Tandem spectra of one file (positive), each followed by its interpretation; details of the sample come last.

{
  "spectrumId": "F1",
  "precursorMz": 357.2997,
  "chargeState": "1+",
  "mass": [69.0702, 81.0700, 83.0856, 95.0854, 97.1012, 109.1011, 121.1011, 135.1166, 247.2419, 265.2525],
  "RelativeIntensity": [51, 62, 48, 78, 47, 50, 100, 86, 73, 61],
  "ion": ["C5H9+", "C6H9+", "C6H11+", "C7H11+", "C7H13+", "C8H13+", "", "", "C18H31+ (C3H10O4 lost)", "C18H33O+ (C3H8O3 lost)"]
}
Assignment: C21H40O4, seen as [M+H]+: MG 18:1. (monoacylglycerol). RT = 473 s

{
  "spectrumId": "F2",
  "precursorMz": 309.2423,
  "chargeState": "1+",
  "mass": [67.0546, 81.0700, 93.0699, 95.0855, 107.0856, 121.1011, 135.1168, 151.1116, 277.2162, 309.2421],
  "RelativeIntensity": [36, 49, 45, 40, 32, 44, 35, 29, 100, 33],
  "ion": ["C5H7+", "C6H9+", "C7H9+", "C7H11+", "C8H11+", "", "", "C10H15O+ (C9H18O2 lost)", "C18H29O2+ (CH4O lost)", "C19H33O3+ precursor"]
}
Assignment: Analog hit: FA 18:1;O methyl ester | [M+H-H2O]+ | delta +13.9793 | +O -H2. 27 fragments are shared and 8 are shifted. Ion formula C19H33O3+. Suggests CH2 oxidized to a carbonyl. The scaffold is a hypothesis. RT = 492 s

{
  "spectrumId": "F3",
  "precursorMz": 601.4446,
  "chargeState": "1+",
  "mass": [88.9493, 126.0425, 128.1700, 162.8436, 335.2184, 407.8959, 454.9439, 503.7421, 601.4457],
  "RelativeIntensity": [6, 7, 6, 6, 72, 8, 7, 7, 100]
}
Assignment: Unassigned. RT = 480 s

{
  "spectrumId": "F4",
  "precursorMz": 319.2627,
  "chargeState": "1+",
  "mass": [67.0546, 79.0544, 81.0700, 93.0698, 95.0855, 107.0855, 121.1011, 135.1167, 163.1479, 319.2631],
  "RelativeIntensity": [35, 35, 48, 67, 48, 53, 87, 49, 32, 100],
  "ion": ["C5H7+", "C6H7+", "C6H9+", "C7H9+", "C7H11+", "C8H11+", "", "", "C12H19+ (C9H16O2 lost)", "C21H35O2+ precursor"]
}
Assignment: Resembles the [M+H-H2O]+ spectrum of FA 20:3;O (m/z 305.2475); the precursor differs by +CH2. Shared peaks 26, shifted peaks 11. That gives C21H35O2+. Suggests one more CH2 (methylated form or homolog). Treat the relationship as a lead only. RT = 456 s

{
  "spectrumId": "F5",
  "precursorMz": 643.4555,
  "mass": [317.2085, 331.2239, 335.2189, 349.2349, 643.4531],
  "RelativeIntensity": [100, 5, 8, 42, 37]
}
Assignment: No annotation. RT = 503 s

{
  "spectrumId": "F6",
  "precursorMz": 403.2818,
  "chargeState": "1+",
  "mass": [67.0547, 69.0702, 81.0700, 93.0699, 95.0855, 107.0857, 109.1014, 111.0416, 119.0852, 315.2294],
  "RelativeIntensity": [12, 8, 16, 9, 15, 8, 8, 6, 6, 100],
  "ion": ["C5H7+", "C5H9+", "C6H9+", "C7H9+", "C7H11+", "C8H11+", "C8H13+", "C4H8NaO2+", "C9H11+", "C19H32NaO2+ (C4H8O2 lost)"]
}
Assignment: Likely formula C23H40O4 ([M+Na]+, ion C23H40NaO4+). RT = 526 s

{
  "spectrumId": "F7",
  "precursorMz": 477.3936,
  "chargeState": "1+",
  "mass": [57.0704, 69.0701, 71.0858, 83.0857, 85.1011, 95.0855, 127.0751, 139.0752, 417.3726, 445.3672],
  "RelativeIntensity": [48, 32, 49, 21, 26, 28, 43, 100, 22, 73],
  "ion": ["C4H9+", "C5H9+", "C5H11+", "C6H11+", "C6H13+", "C7H11+", "C7H11O2+", "C8H11O2+", "C28H49O2+ (C2H4O2 lost)", "C29H49O3+ (CH4O lost)"]
}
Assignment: Composition C30H53O4+; not identified further. RT = 539 s

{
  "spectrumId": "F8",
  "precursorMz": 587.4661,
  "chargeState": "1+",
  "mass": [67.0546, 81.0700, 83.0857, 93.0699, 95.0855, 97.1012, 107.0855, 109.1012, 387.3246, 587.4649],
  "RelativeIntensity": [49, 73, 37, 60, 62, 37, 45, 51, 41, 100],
  "ion": ["C5H7+", "C6H9+", "C6H11+", "C7H9+", "C7H11+", "C7H13+", "C8H11+", "C8H13+", "", "C37H63O5+ precursor"]
}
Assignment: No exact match. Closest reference: DG 36:6 ([M+H]+ 613.4827), shifted by -26.0157 (-C2H2). 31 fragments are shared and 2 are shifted. So [M+H]+ of C37H62O5. Likely change: C2H2 fewer. The formula is firmer than the structure. RT = 498 s

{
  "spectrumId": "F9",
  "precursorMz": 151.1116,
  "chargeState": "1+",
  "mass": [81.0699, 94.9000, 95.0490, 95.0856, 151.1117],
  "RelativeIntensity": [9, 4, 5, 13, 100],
  "ion": ["C6H9+ (C4H6O lost)", "", "C6H7O+ (C4H8 lost)", "C7H11+ (C3H4O lost)", "C10H15O+ precursor"]
}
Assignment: Composition C10H15O+; not identified further. RT = 564 s.
Structure candidates for C10H14O [M+H]+, most likely first: 4-tert-Butylphenol, CC(C)(C)c1ccc(O)cc1 (13%); other (87%)

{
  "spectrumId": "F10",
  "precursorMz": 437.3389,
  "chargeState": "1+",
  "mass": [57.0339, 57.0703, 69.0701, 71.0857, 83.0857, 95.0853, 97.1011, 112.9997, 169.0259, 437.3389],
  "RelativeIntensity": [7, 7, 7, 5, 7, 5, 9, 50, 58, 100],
  "ion": ["C3H5O+", "C4H9+", "C5H9+", "C5H11+", "C6H11+", "C7H11+", "C7H13+", "", "C9H6NaO2+", "C28H46NaO2+ precursor"]
}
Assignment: Composition C28H46NaO2+; not identified further. Likely class: Steroids and steroid derivatives. Another ion of the same compound would help confirm this. RT = 520 s

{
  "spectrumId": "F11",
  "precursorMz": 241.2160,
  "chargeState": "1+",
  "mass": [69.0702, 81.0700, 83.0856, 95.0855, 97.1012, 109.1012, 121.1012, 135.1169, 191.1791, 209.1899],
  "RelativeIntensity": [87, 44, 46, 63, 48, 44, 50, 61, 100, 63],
  "ion": ["C5H9+ (C10H20O2 lost)", "C6H9+ (C9H20O2 lost)", "C6H11+ (C9H18O2 lost)", "C7H11+ (C8H18O2 lost)", "C7H13+ (C8H16O2 lost)", "C8H13+ (C7H16O2 lost)", "", "", "C14H23+ (CH6O2 lost)", "C14H25O+ (CH4O lost)"]
}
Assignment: Likely formula C15H28O2 ([M+H]+, ion C15H29O2+). Likely class: Fatty Acyls. RT = 483 s

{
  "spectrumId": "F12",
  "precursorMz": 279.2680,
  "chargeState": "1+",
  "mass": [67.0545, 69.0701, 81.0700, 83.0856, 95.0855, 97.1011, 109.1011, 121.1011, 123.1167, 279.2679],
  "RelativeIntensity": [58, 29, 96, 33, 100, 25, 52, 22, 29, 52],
  "ion": ["C5H7+", "C5H9+", "C6H9+ (C13H26O lost)", "C6H11+ (C13H24O lost)", "C7H11+ (C12H24O lost)", "C7H13+ (C12H22O lost)", "C8H13+ (C11H22O lost)", "", "C9H15+ (C10H20O lost)", "C19H35O+ precursor"]
}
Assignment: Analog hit: FA 20:2;O | [M+H-H2O]+ | delta -27.9949 | -CO. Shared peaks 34, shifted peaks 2. That gives C19H35O+. RT = 441 s

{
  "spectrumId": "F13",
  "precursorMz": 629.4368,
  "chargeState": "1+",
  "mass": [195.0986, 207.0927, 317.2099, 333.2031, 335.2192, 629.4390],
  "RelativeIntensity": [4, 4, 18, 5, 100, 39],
  "ion": ["C9H16NaO3+", "", "", "C18H30NaO4+", "C18H32NaO4+", "C36H62NaO7+ precursor"]
}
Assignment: Likely formula C36H62O7 ([M+Na]+, ion C36H62NaO7+). RT = 496 s.
Structure candidates for C36H62O7 [M+Na]+, most likely first: CCCCCC1OC1CC=CCCCCCCCC(=O)OOC(=O)CCCCCCCC1OC1CC1OC1CCCCC (in silico) (9%); CCCCCC1OC1CC=CCCCCCCCC(=O)OOOC(=O)CCCCCCCC=CCC1OC1CCCCC (in silico) (7%); other (84%)

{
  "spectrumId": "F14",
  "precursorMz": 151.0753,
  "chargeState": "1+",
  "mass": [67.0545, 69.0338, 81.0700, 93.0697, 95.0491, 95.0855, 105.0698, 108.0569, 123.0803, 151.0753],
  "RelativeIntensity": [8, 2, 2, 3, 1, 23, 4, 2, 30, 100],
  "ion": ["C5H7+ (C4H4O2 lost)", "C4H5O+ (C5H6O lost)", "C6H9+ (C3H2O2 lost)", "C7H9+ (C2H2O2 lost)", "C6H7O+ (C3H4O lost)", "C7H11+ (C2O2 lost)", "C8H9+ (CH2O2 lost)", "", "C8H11O+ (CO lost)", "C9H11O2+ precursor"]
}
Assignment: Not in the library, but it fragments like 4-Methylcatechol (Cc1ccc(O)c(O)c1) offset by +26.0157 = +C2H2. 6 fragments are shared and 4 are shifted. That gives C9H10O2 ([M+H]+). Probably C2H2 more (two carbons and a double bond); the site is not known. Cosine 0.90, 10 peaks. RT = 512 s

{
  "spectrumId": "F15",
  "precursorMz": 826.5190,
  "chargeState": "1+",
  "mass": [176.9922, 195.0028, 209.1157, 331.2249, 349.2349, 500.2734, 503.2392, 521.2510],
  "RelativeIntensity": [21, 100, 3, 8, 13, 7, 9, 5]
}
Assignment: Unassigned. RT = 473 s

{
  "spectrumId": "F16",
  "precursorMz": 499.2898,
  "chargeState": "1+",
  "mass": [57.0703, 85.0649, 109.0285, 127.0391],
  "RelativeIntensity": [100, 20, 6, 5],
  "ion": ["C4H9+", "C5H9O+", "C6H5O2+", "C6H7O3+"]
}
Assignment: Composition C26H43O9+; not identified further. Likely class: Carboxylic acids and derivatives. RT = 477 s.
Structure candidates, most likely first: CC(C)(C)C(=O)OCC(O)C1OC(OC(=O)C(C)(C)C)C(OC(=O)C(C)(C)C)C1OC(=O)C(C)(C)C as [M+H-H2O]+ (18%); CCC(C)C(=O)OCC1OC(O)C(OC(=O)C(C)CC)C(OC(=O)C(C)CC)C1OC(=O)C(C)CC as [M+H-H2O]+ (10%); CC(C)(C)C(=O)OCC1OC(O)C(OC(=O)C(C)(C)C)C(OC(=O)C(C)(C)C)C1OC(=O)C(C)(C)C as [M+H-H2O]+ (10%); CC(C)(C)C(=O)OCC1OC=C(OC(=O)C(C)(C)C)C(OC(=O)C(C)(C)C)C1OC(=O)C(C)(C)C as [M+H]+ (9%); CC(C)(C)C(=O)OCC(O)C(OC(=O)C(C)(C)C)C(OC(=O)C(C)(C)C)C(C=O)OC(=O)C(C)(C)C as [M+H-H2O]+ (5%); other (48%)

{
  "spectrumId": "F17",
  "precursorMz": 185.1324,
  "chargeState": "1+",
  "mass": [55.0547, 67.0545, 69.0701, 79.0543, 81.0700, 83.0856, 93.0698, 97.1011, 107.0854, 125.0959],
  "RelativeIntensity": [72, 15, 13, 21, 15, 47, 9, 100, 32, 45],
  "ion": ["C4H7+ (C10H10 lost)", "C5H7+ (C9H10 lost)", "C5H9+ (C9H8 lost)", "C6H7+ (C8H10 lost)", "C6H9+ (C8H8 lost)", "C6H11+ (C8H6 lost)", "C7H9+ (C7H8 lost)", "C7H13+ (C7H4 lost)", "C8H11+ (C6H6 lost)", ""]
}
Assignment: Composition C14H17+; not identified further. RT = 455 s

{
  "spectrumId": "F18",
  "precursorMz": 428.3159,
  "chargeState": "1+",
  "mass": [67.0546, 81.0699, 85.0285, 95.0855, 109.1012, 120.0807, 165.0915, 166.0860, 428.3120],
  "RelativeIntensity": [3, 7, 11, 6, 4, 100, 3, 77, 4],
  "ion": ["C5H7+", "C6H9+", "C4H5O2+", "C7H11+", "C8H13+", "C8H10N+", "", "C9H12NO2+", "C27H42NO3+ precursor"]
}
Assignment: Lipid FA 18:2 amide of phenylalanine (C27H41NO3, [M+H]+), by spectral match. Compound class: N-acyl amide. RT = 475 s

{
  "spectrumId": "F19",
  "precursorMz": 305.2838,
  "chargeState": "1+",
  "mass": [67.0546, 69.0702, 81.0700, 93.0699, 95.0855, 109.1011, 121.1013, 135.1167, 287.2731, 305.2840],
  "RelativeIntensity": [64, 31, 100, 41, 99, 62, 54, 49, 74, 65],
  "ion": ["C5H7+", "C5H9+", "C6H9+", "C7H9+", "C7H11+", "C8H13+ (C13H24O lost)", "", "", "C21H35+ (H2O lost)", "C21H37O+ precursor"]
}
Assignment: Composition C21H37O+; not identified further. RT = 468 s

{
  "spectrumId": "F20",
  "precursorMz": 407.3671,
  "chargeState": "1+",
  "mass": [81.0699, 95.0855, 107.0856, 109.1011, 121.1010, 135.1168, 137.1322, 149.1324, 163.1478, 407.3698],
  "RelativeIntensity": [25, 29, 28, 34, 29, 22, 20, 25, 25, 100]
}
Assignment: Unknown. RT = 466 s

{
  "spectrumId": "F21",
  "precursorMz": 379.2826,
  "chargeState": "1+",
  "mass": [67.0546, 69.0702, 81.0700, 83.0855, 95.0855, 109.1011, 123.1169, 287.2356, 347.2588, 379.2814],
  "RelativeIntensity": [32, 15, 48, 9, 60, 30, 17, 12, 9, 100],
  "ion": ["C5H7+", "C5H9+", "C6H9+", "C6H11+", "C7H11+", "C8H13+", "C9H15+", "", "", "C23H39O4+ precursor"]
}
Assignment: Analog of MG 18:3; mass difference +26.0157, +C2H2. (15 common, 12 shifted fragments) Ion C23H39O4+, neutral C23H38O4. Most simply C2H2 more (two carbons and a double bond), position undetermined. Treat the relationship as a lead only. RT = 446 s

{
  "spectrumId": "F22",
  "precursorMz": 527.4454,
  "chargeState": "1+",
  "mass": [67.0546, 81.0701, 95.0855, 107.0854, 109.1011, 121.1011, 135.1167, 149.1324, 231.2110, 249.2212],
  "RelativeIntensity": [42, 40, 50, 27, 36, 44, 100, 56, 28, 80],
  "ion": ["C5H7+", "C6H9+", "C7H11+", "C8H11+", "C8H13+", "", "", "C11H17+", "C17H27+", "C17H29O+"]
}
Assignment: Ion formula probably C35H59O3+. RT = 514 s

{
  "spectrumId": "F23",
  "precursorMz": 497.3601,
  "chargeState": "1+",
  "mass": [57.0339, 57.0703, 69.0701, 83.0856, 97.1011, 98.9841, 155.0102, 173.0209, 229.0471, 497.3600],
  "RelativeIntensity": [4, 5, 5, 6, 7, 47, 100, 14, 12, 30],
  "ion": ["C3H5O+", "C4H9+", "C5H9+", "C6H11+", "C7H13+", "", "", "C8H6NaO3+", "C11H10NaO4+", "C30H50NaO4+ precursor"]
}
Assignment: Composition C30H50NaO4+; not identified further. Another ion of the same compound would help confirm this. RT = 449 s

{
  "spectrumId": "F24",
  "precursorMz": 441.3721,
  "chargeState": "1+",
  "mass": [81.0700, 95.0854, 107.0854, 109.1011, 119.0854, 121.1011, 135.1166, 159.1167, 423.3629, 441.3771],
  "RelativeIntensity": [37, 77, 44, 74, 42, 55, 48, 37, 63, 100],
  "ion": ["C6H9+", "C7H11+", "C8H11+", "C8H13+", "C9H11+", "", "", "C12H15+", "C30H47O+ (H2O lost)", "C30H49O2+ precursor"]
}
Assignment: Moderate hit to 22-Hydoxy-2-hopen-1-one, OC(C)(C)C1CCC2(C)C1CCC1(C)C2CCC2C3(C)C(=O)C=CC(C)(C)C3CCC21C; C30H48O2 as [M+H]+. The formula is firmer than the structure. RT = 459 s

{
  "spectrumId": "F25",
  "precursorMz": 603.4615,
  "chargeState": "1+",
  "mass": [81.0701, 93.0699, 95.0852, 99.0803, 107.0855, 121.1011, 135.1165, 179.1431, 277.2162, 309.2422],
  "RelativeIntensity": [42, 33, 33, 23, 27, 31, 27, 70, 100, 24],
  "ion": ["C6H9+", "C7H9+", "C7H11+", "C6H11O+", "C8H11+", "", "", "C12H19O+", "C18H29O2+", "C19H33O3+"]
}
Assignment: Ion formula probably C37H63O6+. RT = 506 s

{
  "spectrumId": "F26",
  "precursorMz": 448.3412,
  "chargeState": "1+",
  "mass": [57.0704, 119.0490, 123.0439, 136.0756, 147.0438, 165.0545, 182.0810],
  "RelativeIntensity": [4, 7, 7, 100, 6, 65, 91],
  "ion": ["", "C8H7O+", "C7H7O2+", "C8H10NO+", "C9H7O2+", "C9H9O3+", "C9H12NO3+"]
}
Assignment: C27H45NO4, [M+H]+, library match (level 2). SMILES CCCCCCCCCCCCCCCCCC(=O)NC(Cc1ccc(O)cc1)C(=O)O The spectrum does not place double bonds or branches. RT = 481 s

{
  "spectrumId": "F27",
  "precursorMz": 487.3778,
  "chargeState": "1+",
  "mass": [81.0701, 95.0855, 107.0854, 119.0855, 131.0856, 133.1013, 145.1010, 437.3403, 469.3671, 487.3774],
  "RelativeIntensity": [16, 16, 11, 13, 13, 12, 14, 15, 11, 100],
  "ion": ["C6H9+", "C7H11+", "C8H11+", "C9H11+", "C10H11+", "", "C11H13+", "C30H45O2+ (CH6O2 lost)", "C31H49O3+ (H2O lost)", "C31H51O4+ precursor"]
}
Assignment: Composition C31H51O4+; not identified further. RT = 562 s

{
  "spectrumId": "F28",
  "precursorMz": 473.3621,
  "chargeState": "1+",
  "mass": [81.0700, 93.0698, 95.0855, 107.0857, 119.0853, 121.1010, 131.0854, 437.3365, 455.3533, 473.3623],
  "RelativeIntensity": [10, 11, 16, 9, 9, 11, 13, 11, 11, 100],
  "ion": ["C6H9+", "C7H9+", "C7H11+", "C8H11+", "C9H11+", "", "C10H11+", "", "", "C30H49O4+ precursor"]
}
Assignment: Composition C30H49O4+; not identified further. RT = 530 s

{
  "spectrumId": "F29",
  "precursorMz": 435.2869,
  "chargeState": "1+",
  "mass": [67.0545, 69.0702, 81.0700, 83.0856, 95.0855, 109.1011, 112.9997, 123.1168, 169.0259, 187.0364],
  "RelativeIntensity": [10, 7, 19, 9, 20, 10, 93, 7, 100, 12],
  "ion": ["C5H7+", "C5H9+", "C6H9+", "C6H11+", "C7H11+", "C8H13+", "CH6O4P+", "C9H15+", "C4H10O5P+", "C4H12O6P+"]
}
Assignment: Likely formula C22H43O6P ([M+H]+, ion C22H44O6P+). RT = 445 s.
Structure candidates for C22H43O6P [M+H]+, most likely first: CCCCCCCCC=CCCCCCCC=COCC(O)COP(=O)(O)OC (in silico) (15%); other (85%)

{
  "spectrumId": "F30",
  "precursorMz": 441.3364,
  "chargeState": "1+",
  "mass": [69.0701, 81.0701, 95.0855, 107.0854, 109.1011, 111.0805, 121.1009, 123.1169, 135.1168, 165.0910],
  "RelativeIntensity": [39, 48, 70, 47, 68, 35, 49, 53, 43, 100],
  "ion": ["C5H9+", "C6H9+", "C7H11+", "C8H11+", "C8H13+", "", "", "C9H15+", "", ""]
}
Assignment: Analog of Alpha-Boswellic acid (CC1(C)CCC2(C)CCC3(C)C(=CCC4C5(C)CCC(O)C(C)(C(=O)O)C5CCC43C)C2C1); mass difference -16.0313, -CH4. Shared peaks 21, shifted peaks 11. So [M+H]+ of C29H44O3. The scaffold is a hypothesis. RT = 503 s

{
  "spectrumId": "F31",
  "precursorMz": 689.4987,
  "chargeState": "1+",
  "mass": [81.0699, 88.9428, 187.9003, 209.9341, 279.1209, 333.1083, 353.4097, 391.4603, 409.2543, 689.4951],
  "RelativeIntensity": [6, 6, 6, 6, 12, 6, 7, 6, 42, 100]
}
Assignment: Unknown. RT = 510 s

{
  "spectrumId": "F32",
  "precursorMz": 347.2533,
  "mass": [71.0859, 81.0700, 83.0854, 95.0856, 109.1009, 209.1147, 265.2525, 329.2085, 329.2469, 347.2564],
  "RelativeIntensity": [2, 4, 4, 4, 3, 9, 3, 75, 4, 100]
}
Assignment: Not annotated. RT = 445 s

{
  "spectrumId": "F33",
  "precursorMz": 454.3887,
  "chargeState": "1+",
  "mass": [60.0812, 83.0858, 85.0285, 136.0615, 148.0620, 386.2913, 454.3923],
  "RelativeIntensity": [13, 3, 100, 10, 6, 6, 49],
  "ion": ["C3H10N+", "", "C4H5O2+", "", "", "", "C27H52NO4+ precursor"]
}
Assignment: Composition C27H52NO4+; not identified further. Likely class: Fatty Acyls. RT = 466 s

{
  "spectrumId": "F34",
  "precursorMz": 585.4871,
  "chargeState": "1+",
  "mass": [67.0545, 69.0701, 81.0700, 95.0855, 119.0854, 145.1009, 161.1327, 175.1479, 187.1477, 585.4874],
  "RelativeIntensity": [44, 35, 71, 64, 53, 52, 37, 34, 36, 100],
  "ion": ["C5H7+", "C5H9+", "C6H9+", "C7H11+", "C9H11+", "C11H13+", "C12H17+", "C13H19+", "C14H19+", "C38H65O4+ precursor"]
}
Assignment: Composition C38H65O4+; not identified further. RT = 441 s

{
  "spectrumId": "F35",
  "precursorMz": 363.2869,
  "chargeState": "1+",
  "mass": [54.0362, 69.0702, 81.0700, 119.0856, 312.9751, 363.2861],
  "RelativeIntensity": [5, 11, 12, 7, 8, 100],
  "ion": ["", "C5H9+", "C6H9+", "C9H11+", "", "C21H40NaO3+ precursor"]
}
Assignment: Composition C21H40NaO3+; not identified further. Another ion of the same compound would help confirm this. RT = 471 s

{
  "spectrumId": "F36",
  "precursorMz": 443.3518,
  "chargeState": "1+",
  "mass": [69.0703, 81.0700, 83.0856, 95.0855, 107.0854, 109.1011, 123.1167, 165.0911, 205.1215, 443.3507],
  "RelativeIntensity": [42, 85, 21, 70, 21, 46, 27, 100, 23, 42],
  "ion": ["C5H9+", "C6H9+", "C6H11+", "C7H11+", "C8H11+", "C8H13+", "C9H15+", "C10H13O2+", "C13H17O2+", "C29H47O3+ precursor"]
}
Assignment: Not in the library, but it fragments like ergocalciferol (C=C1CCC(O)CC1=CC=C1CCCC2(C)C1CCC2C(C)C=CC(C)C(C)C) offset by +46.0055 = +CH2O2. 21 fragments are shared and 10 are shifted. Likely C29H46O3, observed as [M+H]+. The scaffold is a hypothesis. RT = 508 s

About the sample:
Source given for the study: environmental samples
MS platform: Q Exactive
Study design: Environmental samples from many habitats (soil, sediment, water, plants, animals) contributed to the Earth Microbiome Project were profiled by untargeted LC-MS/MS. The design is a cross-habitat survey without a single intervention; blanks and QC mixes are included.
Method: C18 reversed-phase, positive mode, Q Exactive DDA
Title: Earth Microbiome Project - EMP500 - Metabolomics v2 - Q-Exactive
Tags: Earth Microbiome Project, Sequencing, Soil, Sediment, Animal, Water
